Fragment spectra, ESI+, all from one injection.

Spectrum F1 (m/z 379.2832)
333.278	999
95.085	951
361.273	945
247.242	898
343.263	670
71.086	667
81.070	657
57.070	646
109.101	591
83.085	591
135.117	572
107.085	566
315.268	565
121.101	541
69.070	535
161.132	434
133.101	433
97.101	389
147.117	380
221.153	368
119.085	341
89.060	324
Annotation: Composition C23H39O4+; not identified further. It comes off at 7.9 min.
Assigned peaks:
  57.070 C4H9+
  69.070 C5H9+
  71.086 C5H11+
  81.070 C6H9+
  83.085 C6H11+
  95.085 C7H11+
  97.101 C7H13+
  107.085 C8H11+
  109.101 C8H13+
  119.085 C9H11+
  121.101 C9H13+
  133.101 C10H13+
  135.117 C10H15+
  147.117 C11H15+
  161.132 C12H17+
  221.153 C14H21O2+
  247.242 C18H31+
  315.268 C22H35O+ (loss of CH2O2 + H2O)
  333.278 C22H37O2+ (loss of CH2O2)
  343.263 C23H35O2+ (loss of 2 H2O)
  361.273 C23H37O3+ (loss of H2O)

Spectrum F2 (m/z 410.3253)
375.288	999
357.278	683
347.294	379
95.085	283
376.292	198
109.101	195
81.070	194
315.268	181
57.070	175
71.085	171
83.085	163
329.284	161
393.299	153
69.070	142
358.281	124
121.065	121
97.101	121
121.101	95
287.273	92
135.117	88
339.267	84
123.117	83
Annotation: C24H44NO4+; most likely C24H40O4 as [M+NH4]+. No structure assigned. It comes off at 7.9 min.
Assigned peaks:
  57.070 C4H9+
  69.070 C5H9+
  71.085 C5H11+
  81.070 C6H9+
  83.085 C6H11+
  95.085 C7H11+
  97.101 C7H13+
  109.101 C8H13+
  121.065 C8H9O+
  121.101 C9H13+
  123.117 C9H15+
  135.117 C10H15+
  287.273 C21H35+
  315.268 C22H35O+ (loss of C2H9NO3)
  329.284 C23H37O+ (loss of CH7NO3)
  339.267 C24H35O+ (loss of H9NO3)
  347.294 C23H39O2+ (loss of CH5NO2)
  357.278 C24H37O2+ (loss of 2 H2O + NH3)
  375.288 C24H39O3+ (loss of H2O + NH3)
  393.299 C24H41O4+ (loss of NH3)

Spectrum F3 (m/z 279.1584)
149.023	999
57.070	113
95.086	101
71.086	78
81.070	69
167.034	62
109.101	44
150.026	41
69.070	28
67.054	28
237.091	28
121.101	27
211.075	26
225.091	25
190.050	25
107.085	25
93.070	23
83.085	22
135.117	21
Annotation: Formula C16H22O4, ion [M+H]+. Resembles Dibutyl phthalate (CCCCOC(=O)c1ccccc1C(=O)OCCCC) but not peak for peak; possibly an isomer. Alternative with the same formula: Diisobutyl phthalate (CC(C)COC(=O)c1ccccc1C(=O)OCC(C)C). Compound class: Benzene and substituted derivatives. It comes off at 7.9 min.
Assigned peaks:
  67.054 C5H7+
  69.070 C5H9+
  81.070 C6H9+
  93.070 C7H9+
  95.086 C7H11+
  109.101 C8H13+
  121.101 C9H13+
  135.117 C10H15+
  149.023 C8H5O3+
  167.034 C8H7O4+

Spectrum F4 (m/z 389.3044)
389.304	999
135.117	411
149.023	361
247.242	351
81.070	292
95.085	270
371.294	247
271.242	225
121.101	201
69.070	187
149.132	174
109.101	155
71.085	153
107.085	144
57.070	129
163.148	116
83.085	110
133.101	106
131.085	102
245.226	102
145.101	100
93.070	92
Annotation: Composition C25H41O3+; not identified further. It comes off at 7.9 min.
Assigned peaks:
  57.070 C4H9+
  69.070 C5H9+
  71.085 C5H11+
  81.070 C6H9+
  83.085 C6H11+
  93.070 C7H9+
  95.085 C7H11+
  107.085 C8H11+
  109.101 C8H13+
  121.101 C9H13+
  131.085 C10H11+
  133.101 C10H13+
  135.117 C10H15+
  145.101 C11H13+
  149.023 C8H5O3+
  149.132 C11H17+
  163.148 C12H19+
  245.226 C18H29+
  247.242 C18H31+
  271.242 C20H31+
  371.294 C25H39O2+ (loss of H2O)
  389.304 C25H41O3+ precursor

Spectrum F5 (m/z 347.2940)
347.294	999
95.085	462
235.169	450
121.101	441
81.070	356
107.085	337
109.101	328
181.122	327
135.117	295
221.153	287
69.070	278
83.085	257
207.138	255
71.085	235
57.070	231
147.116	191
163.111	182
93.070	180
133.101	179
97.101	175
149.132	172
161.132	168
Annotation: Composition C23H39O2+; not identified further. Co-elutes with F2, which gives this ion as a fragment: possibly formed in the source. It comes off at 8.0 min.
Assigned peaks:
  57.070 C4H9+
  69.070 C5H9+
  71.085 C5H11+
  81.070 C6H9+
  83.085 C6H11+
  93.070 C7H9+
  95.085 C7H11+
  97.101 C7H13+
  107.085 C8H11+
  109.101 C8H13+
  121.101 C9H13+
  133.101 C10H13+
  135.117 C10H15+
  147.116 C11H15+
  149.132 C11H17+
  161.132 C12H17+
  163.111 C11H15O+
  181.122 C11H17O2+
  207.138 C13H19O2+
  221.153 C14H21O2+
  235.169 C15H23O2+
  347.294 C23H39O2+ precursor

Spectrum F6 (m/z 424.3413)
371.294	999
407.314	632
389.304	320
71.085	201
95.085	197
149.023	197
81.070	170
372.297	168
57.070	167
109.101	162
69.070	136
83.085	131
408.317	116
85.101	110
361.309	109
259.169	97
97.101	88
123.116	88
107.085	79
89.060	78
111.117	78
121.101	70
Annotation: C25H46NO4+; most likely C25H42O4 as [M+NH4]+. No structure assigned. It comes off at 8.0 min.
Assigned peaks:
  57.070 C4H9+
  69.070 C5H9+
  71.085 C5H11+
  81.070 C6H9+
  83.085 C6H11+
  85.101 C6H13+
  95.085 C7H11+
  97.101 C7H13+
  107.085 C8H11+
  109.101 C8H13+
  111.117 C8H15+
  121.101 C9H13+
  123.116 C9H15+
  149.023 C8H5O3+
  361.309 C24H41O2+ (loss of CH5NO2)
  371.294 C25H39O2+ (loss of 2 H2O + NH3)
  389.304 C25H41O3+ (loss of H2O + NH3)
  407.314 C25H43O4+ (loss of NH3)

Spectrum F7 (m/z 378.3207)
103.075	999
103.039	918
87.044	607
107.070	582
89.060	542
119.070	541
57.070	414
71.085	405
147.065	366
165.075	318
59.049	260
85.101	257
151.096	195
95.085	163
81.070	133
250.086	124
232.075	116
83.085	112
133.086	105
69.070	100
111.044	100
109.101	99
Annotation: C20H44NO5+; most likely C20H40O5 as [M+NH4]+. No structure assigned. It comes off at 8.0 min.
Candidates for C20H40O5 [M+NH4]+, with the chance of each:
  2-[2-(2-tetradecoxyethoxy)ethoxy]acetic acid, CCCCCCCCCCCCCCOCCOCCOCC(=O)O (0.21)
  something else (0.79)
Assigned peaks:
  57.070 C4H9+
  59.049 C3H7O+
  69.070 C5H9+
  71.085 C5H11+
  81.070 C6H9+
  83.085 C6H11+
  85.101 C6H13+
  87.044 C4H7O2+
  95.085 C7H11+
  103.039 C4H7O3+
  103.075 C5H11O2+
  107.070 C4H11O3+
  109.101 C8H13+
  111.044 C6H7O2+
  119.070 C5H11O3+
  147.065 C6H11O4+
  151.096 C6H15O4+
  165.075 C6H13O5+

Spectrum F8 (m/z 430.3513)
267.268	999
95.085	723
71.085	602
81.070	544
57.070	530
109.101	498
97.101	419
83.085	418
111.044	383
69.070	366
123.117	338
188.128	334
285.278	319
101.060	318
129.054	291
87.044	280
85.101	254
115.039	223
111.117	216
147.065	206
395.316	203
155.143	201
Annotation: Composition C24H48NO5+; not identified further. It comes off at 8.1 min.
Assigned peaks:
  57.070 C4H9+
  69.070 C5H9+
  71.085 C5H11+
  81.070 C6H9+
  83.085 C6H11+
  85.101 C6H13+
  87.044 C4H7O2+
  95.085 C7H11+
  97.101 C7H13+
  101.060 C5H9O2+
  109.101 C8H13+
  111.044 C6H7O2+
  111.117 C8H15+
  115.039 C5H7O3+
  123.117 C9H15+
  129.054 C6H9O3+
  147.065 C6H11O4+
  155.143 C10H19O+
  188.128 C9H18NO3+
  267.268 C18H35O+
  285.278 C18H37O2+
  395.316 C24H43O4+ (loss of H2O + NH3)

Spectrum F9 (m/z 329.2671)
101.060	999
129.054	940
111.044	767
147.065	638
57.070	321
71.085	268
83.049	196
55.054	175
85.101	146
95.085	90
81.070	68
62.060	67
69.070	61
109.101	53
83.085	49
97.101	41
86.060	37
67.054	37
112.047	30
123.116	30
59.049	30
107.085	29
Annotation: C19H37O4+; most likely C19H36O4 as [M+H]+. No structure assigned. Likely class: Fatty Acyls. It comes off at 8.1 min.
Assigned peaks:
  55.054 C4H7+
  57.070 C4H9+
  69.070 C5H9+
  71.085 C5H11+
  81.070 C6H9+
  83.049 C5H7O+
  83.085 C6H11+
  85.101 C6H13+
  95.085 C7H11+
  97.101 C7H13+
  101.060 C5H9O2+
  109.101 C8H13+
  111.044 C6H7O2+
  129.054 C6H9O3+
  147.065 C6H11O4+

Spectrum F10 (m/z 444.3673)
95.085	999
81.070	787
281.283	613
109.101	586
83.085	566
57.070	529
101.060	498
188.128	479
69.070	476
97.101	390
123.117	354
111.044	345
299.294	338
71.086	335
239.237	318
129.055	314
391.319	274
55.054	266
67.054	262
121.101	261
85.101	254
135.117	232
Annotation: Ion formula probably C25H50NO5+. It comes off at 8.3 min.
Assigned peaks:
  55.054 C4H7+
  57.070 C4H9+
  67.054 C5H7+
  69.070 C5H9+
  71.086 C5H11+
  81.070 C6H9+
  83.085 C6H11+
  85.101 C6H13+
  95.085 C7H11+
  97.101 C7H13+
  101.060 C5H9O2+
  109.101 C8H13+
  111.044 C6H7O2+
  121.101 C9H13+
  123.117 C9H15+
  129.055 C6H9O3+
  135.117 C10H15+
  188.128 C9H18NO3+
  239.237 C16H31O+
  281.283 C19H37O+
  299.294 C19H39O2+
  391.319 C25H43O3+ (loss of 2 H2O + NH3)

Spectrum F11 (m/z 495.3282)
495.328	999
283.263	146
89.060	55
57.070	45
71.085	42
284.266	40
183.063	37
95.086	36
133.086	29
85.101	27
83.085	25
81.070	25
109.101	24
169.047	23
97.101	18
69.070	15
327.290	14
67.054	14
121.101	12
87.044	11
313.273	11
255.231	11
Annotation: Composition C26H48NaO7+; not identified further. This ion alone may not settle the call. It comes off at 8.3 min.
Assigned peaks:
  57.070 C4H9+
  67.054 C5H7+
  69.070 C5H9+
  71.085 C5H11+
  81.070 C6H9+
  83.085 C6H11+
  85.101 C6H13+
  87.044 C4H7O2+
  95.086 C7H11+
  97.101 C7H13+
  109.101 C8H13+
  121.101 C9H13+
  169.047 C6H10NaO4+
  183.063 C7H12NaO4+
  255.231 C16H31O2+
  283.263 C18H35O2+
  313.273 C19H37O3+
  495.328 C26H48NaO7+ precursor

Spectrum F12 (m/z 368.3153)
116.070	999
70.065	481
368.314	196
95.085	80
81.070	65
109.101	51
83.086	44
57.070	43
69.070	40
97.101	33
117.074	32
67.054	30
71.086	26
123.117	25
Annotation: Level 3: related to the [M+H-H2O]+ ion of 3-hydroxyhexadecanoyl proline, CCCCCCCCCCCCCC(O)CC(=O)N1CCCC1C(=O)O, with +CH4 (+16.0313 Da). Ion formula C22H42NO3+. It comes off at 8.3 min.
Assigned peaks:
  57.070 C4H9+
  67.054 C5H7+
  69.070 C5H9+
  70.065 C4H8N+
  71.086 C5H11+
  81.070 C6H9+
  83.086 C6H11+
  95.085 C7H11+
  97.101 C7H13+
  109.101 C8H13+
  116.070 C5H10NO2+
  123.117 C9H15+
  368.314 C22H42NO3+ precursor

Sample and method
Source given for the study: built environment
MS platform: Q Exactive
Material: metal surface swab
Extract: 50% ethanol
Setting: research building
Method: C18 positive ESI Q Exactive Plus
Surface location: stair_handrail
Data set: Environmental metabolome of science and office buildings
Keywords: built environment
